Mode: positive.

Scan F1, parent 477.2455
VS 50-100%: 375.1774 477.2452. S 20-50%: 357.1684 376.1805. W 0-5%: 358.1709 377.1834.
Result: Likely formula C24H38O8 ([M+Na]+, ion C24H38NaO8+). Estimated probability 0.94. Retention time: 215 s.

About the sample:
Organism: Homo sapiens
MS platform: maXis
Preparation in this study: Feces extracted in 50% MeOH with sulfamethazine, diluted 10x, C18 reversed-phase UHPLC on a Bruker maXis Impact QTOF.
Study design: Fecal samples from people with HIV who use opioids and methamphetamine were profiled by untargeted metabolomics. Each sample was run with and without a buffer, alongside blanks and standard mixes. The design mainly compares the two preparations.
This injection: clinical group: HIV infection with opioid and methamphetamine addiction; treatment: no buffer; extract: 50% methanol; material: feces; method: C18 RP-UHPLC, Bruker maXis Impact
Study: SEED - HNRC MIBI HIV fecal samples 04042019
